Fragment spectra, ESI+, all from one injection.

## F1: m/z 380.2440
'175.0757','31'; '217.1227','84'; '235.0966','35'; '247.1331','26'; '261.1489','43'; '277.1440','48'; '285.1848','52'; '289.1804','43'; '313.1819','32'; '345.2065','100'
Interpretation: Ion C21H34NO5+, likely [M+NH4]+ of C21H30O5; structure open. RT = 5.4 min.
Assigned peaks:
  345.2065: C21H29O4+ loss of H2O + NH3
  313.1819: C20H25O3+ loss of CH9NO2
  289.1804: C18H25O3+ loss of C3H9NO2
  285.1848: C19H25O2+ loss of C2H9NO3
  277.1440: C16H21O4+
  261.1489: C16H21O3+
  247.1331: C15H19O3+
  235.0966: C13H15O4+
  217.1227: C14H17O2+
  175.0757: C11H11O2+

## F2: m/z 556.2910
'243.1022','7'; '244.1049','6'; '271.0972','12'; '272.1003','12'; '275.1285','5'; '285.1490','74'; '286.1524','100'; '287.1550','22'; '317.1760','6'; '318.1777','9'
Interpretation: Unassigned. RT = 6.2 min

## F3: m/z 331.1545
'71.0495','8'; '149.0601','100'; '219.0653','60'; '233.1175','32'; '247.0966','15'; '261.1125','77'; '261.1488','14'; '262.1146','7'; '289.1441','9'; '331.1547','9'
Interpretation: Composition C19H23O5+; not identified further. RT = 5.2 min.
Assigned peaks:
  331.1547: C19H23O5+ precursor
  289.1441: C17H21O4+ loss of C2H2O
  261.1488: C16H21O3+ loss of C3H2O2
  261.1125: C15H17O4+ loss of C4H6O
  247.0966: C14H15O4+ loss of C5H8O
  233.1175: C14H17O3+ loss of C5H6O2
  219.0653: C12H11O4+
  149.0601: C9H9O2+
  71.0495: C4H7O+

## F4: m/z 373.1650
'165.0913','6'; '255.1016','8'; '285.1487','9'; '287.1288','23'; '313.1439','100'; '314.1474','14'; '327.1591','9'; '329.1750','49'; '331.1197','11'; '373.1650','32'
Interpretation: Best ion formula, uncertain: C21H25O6+. RT = 5.6 min.
Assigned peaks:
  373.1650: C21H25O6+ precursor
  331.1197: C18H19O6+ loss of C3H6
  329.1750: C20H25O4+ loss of CO2
  327.1591: C20H23O4+ loss of CH2O2
  313.1439: C19H21O4+ loss of C2H4O2
  287.1288: C17H19O4+ loss of C4H6O2
  285.1487: C18H21O3+ loss of C3H4O3
  255.1016: C16H15O3+
  165.0913: C10H13O2+

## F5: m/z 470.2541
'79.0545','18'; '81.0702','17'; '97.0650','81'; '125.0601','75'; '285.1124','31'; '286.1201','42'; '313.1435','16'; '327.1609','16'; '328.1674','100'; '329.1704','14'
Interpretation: Ion C27H36NO6+, likely [M+NH4]+ of C27H32O6; structure open. RT = 6.3 min.
Assigned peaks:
  328.1674: C20H24O4+•
  327.1609: C20H23O4+
  313.1435: C19H21O4+
  286.1201: C17H18O4+•
  285.1124: C17H17O4+
  125.0601: C7H9O2+
  97.0650: C6H9O+
  81.0702: C6H9+
  79.0545: C6H7+

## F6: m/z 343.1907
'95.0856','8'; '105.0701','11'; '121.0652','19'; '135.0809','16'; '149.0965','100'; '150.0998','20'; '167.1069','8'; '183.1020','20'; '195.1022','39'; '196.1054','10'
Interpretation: Ion C21H27O4+, likely [M+H]+ of C21H26O4; structure open. RT = 6.7 min.
Assigned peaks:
  195.1022: C11H15O3+
  183.1020: C10H15O3+
  167.1069: C10H15O2+
  149.0965: C10H13O+
  135.0809: C9H11O+
  121.0652: C8H9O+
  105.0701: C8H9+
  95.0856: C7H11+
Possible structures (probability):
  Cinerin ii, CC=CCC1=C(C)C(OC(=O)C2C(C=C(C)C(=O)OC)C2(C)C)CC1=O as [M+H-H2O]+ 0.15
  Trichoether B, CC=CC=CC=C(C=O)C(OCc1c(O)cccc1CCC)C(C)=O as [M+H]+ 0.07
  something else 0.78

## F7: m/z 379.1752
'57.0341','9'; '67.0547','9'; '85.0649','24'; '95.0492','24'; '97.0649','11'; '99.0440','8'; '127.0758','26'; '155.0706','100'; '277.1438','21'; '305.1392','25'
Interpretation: Ion C20H27O7+, likely [M+H]+ of C20H26O7; structure open. RT = 5.0 min.
Assigned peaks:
  305.1392: C17H21O5+ loss of C3H6O2
  277.1438: C16H21O4+
  155.0706: C8H11O3+
  127.0758: C7H11O2+
  99.0440: C5H7O2+
  97.0649: C6H9O+
  95.0492: C6H7O+
  85.0649: C5H9O+
  67.0547: C5H7+
  57.0341: C3H5O+

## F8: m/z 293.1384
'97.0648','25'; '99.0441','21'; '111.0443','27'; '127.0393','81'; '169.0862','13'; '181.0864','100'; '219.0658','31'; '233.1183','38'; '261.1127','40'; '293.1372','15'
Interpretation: Composition C16H21O5+; not identified further. RT = 5.2 min.
Assigned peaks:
  293.1372: C16H21O5+ precursor
  261.1127: C15H17O4+ loss of CH4O
  233.1183: C14H17O3+ loss of C2H4O2
  219.0658: C12H11O4+ loss of C4H10O
  181.0864: C10H13O3+
  169.0862: C9H13O3+
  127.0393: C6H7O3+
  111.0443: C6H7O2+
  99.0441: C5H7O2+
  97.0648: C6H9O+

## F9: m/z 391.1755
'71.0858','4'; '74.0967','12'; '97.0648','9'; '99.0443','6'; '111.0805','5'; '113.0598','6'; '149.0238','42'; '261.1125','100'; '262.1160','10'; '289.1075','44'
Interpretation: Ion C21H27O7+, likely [M+H]+ of C21H26O7; structure open. RT = 5.1 min.
Assigned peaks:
  289.1075: C16H17O5+
  261.1125: C15H17O4+
  149.0238: C8H5O3+
  113.0598: C6H9O2+
  111.0805: C7H11O+
  99.0443: C5H7O2+
  97.0648: C6H9O+
  71.0858: C5H11+

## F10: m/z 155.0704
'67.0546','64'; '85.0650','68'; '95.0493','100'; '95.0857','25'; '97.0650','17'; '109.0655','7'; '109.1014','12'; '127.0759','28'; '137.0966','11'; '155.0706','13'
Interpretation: Composition C8H11O3+; not identified further. Possibly an in-source product of F7. RT = 5.0 min.
Assigned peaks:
  155.0706: C8H11O3+ precursor
  127.0759: C7H11O2+ loss of CO
  109.0655: C7H9O+ loss of CH2O2
  97.0650: C6H9O+ loss of C2H2O2
  95.0493: C6H7O+ loss of C2H4O2
  85.0650: C5H9O+ loss of C3H2O2
  67.0546: C5H7+ loss of C3H4O3

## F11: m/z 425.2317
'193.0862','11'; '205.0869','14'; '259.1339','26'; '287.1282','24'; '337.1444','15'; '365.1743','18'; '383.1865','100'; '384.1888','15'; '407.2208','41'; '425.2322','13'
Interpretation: Best ion formula, uncertain: C26H33O5+. RT = 5.5 min.
Assigned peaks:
  425.2322: C26H33O5+ precursor
  407.2208: C26H31O4+ loss of H2O
  383.1865: C23H27O5+ loss of C3H6
  365.1743: C23H25O4+ loss of C3H8O
  337.1444: C21H21O4+ loss of C5H12O
  287.1282: C17H19O4+
  259.1339: C16H19O3+
  205.0869: C12H13O3+
  193.0862: C11H13O3+

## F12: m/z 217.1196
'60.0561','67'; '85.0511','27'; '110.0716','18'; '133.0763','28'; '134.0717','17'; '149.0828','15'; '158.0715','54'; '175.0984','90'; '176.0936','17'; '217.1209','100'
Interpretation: Ion C10H13N6+, likely [M+H]+ of C10H12N6; structure open. RT = 11.0 min.
Assigned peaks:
  217.1209: C10H13N6+ precursor
  176.0936: C8H10N5+ loss of C2H3N
  175.0984: C9H11N4+ loss of CH2N2
  158.0715: C9H8N3+ loss of CH5N3
  149.0828: C7H9N4+ loss of C3H4N2
  134.0717: C7H8N3+ loss of C3H5N3
  133.0763: C8H9N2+ loss of C2H4N4
  110.0716: C5H8N3+

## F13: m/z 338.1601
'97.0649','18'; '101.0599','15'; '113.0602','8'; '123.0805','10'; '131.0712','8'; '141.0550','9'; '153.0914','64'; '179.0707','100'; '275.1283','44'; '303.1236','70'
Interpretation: Ion C17H24NO6+, likely [M+NH4]+ of C17H20O6; structure open. RT = 5.3 min.
Assigned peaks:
  303.1236: C17H19O5+ loss of H2O + NH3
  275.1283: C16H19O4+ loss of CH5NO2
  179.0707: C10H11O3+
  153.0914: C9H13O2+
  141.0550: C7H9O3+
  131.0712: C6H11O3+
  113.0602: C6H9O2+
  101.0599: C5H9O2+
  97.0649: C6H9O+

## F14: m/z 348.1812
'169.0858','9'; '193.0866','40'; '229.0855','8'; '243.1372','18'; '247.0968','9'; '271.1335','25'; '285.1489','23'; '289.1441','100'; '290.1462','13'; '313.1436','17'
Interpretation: Composition C19H26NO5+; not identified further. RT = 5.1 min.
Assigned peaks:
  313.1436: C19H21O4+ loss of H2O + NH3
  289.1441: C17H21O4+ loss of C2H5NO
  285.1489: C18H21O3+ loss of CH5NO2
  271.1335: C17H19O3+ loss of C2H7NO2
  247.0968: C14H15O4+
  243.1372: C16H19O2+
  229.0855: C14H13O3+
  193.0866: C11H13O3+
  169.0858: C9H13O3+

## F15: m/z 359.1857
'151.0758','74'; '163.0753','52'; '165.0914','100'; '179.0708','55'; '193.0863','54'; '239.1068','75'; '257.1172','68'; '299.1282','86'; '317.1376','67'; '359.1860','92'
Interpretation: Composition C21H27O5+; not identified further. RT = 5.2 min.
Assigned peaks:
  359.1860: C21H27O5+ precursor
  317.1376: C18H21O5+ loss of C3H6
  299.1282: C18H19O4+ loss of C3H8O
  257.1172: C16H17O3+
  239.1068: C16H15O2+
  193.0863: C11H13O3+
  179.0708: C10H11O3+
  165.0914: C10H13O2+
  163.0753: C10H11O2+
  151.0758: C9H11O2+

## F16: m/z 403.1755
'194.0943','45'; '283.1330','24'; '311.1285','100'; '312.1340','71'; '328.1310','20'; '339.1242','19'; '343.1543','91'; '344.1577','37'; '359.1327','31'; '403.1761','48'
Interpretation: Ion C22H27O7+, likely [M+H]+ of C22H26O7; structure open. RT = 5.9 min.
Assigned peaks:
  403.1761: C22H27O7+ precursor
  343.1543: C20H23O5+ loss of C2H4O2
  339.1242: C20H19O5+ loss of C2H8O2
  328.1310: C19H20O5+•
  311.1285: C19H19O4+ loss of C3H8O3
  283.1330: C18H19O3+
  194.0943: C11H14O3+•

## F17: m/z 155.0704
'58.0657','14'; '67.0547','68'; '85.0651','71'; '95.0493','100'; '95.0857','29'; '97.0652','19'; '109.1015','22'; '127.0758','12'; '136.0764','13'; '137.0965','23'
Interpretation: Composition C8H11O3+; not identified further. RT = 5.5 min.
Assigned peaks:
  127.0758: C7H11O2+ loss of CO
  97.0652: C6H9O+ loss of C2H2O2
  95.0493: C6H7O+ loss of C2H4O2
  85.0651: C5H9O+ loss of C3H2O2
  67.0547: C5H7+ loss of C3H4O3

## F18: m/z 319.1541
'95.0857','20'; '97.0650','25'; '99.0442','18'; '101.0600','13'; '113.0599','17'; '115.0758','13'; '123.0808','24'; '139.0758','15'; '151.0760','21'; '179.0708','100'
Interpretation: Composition C18H23O5+; not identified further. Possibly formed in the source. RT = 5.5 min.
Assigned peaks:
  179.0708: C10H11O3+
  151.0760: C9H11O2+
  139.0758: C8H11O2+
  115.0758: C6H11O2+
  113.0599: C6H9O2+
  101.0600: C5H9O2+
  99.0442: C5H7O2+
  97.0650: C6H9O+
  95.0857: C7H11+

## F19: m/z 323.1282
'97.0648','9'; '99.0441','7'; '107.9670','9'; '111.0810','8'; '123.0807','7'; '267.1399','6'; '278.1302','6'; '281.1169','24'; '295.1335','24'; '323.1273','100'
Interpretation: Composition C20H19O4+; not identified further. RT = 6.2 min.
Assigned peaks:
  323.1273: C20H19O4+ precursor
  295.1335: C19H19O3+ loss of CO
  281.1169: C18H17O3+ loss of C2H2O
  278.1302: C19H18O2+•
  267.1399: C18H19O2+ loss of C2O2
  111.0810: C7H11O+
  99.0441: C5H7O2+
  97.0648: C6H9O+

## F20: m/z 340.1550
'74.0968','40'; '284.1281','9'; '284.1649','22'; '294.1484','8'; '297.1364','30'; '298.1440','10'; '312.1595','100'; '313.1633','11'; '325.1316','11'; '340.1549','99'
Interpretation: Composition C20H22NO4+; not identified further. RT = 5.6 min.
Assigned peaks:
  340.1549: C20H22NO4+ precursor
  325.1316: C19H19NO4+•
  312.1595: C19H22NO3+ loss of CO
  298.1440: C18H20NO3+ loss of C2H2O
  297.1364: C18H19NO3+•
  294.1484: C19H20NO2+ loss of CH2O2
  284.1649: C18H22NO2+ loss of C2O2
  284.1281: C17H18NO3+ loss of C3H4O
  74.0968: C4H12N+

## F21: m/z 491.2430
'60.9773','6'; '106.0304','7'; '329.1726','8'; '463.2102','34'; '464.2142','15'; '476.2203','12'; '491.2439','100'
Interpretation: Unknown. RT = 7.0 min

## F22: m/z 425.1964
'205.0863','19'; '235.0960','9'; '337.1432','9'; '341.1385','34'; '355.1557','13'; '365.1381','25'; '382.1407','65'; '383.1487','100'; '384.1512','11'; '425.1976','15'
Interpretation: Best ion formula, uncertain: C25H29O6+. RT = 5.8 min.
Assigned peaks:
  425.1976: C25H29O6+ precursor
  383.1487: C22H23O6+ loss of C3H6
  382.1407: C22H22O6+•
  365.1381: C22H21O5+ loss of C3H8O
  355.1557: C21H23O5+ loss of C4H6O
  341.1385: C20H21O5+ loss of C5H8O
  337.1432: C21H21O4+ loss of C4H8O2
  235.0960: C13H15O4+
  205.0863: C12H13O3+

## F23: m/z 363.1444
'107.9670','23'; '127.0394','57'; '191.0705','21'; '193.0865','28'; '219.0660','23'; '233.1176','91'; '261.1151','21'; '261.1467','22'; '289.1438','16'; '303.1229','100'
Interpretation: Ion C19H23O7+, likely [M+H]+ of C19H22O7; structure open. RT = 5.4 min.
Assigned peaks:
  303.1229: C17H19O5+ loss of C2H4O2
  289.1438: C17H21O4+ loss of C2H2O3
  233.1176: C14H17O3+
  219.0660: C12H11O4+
  193.0865: C11H13O3+
  191.0705: C11H11O3+
  127.0394: C6H7O3+

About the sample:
Organism: Homo sapiens
Mass spectrometer: Q Exactive
Sample: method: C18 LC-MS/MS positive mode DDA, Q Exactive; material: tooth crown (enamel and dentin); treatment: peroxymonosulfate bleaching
Dataset: phase 3 300 human teeth samples
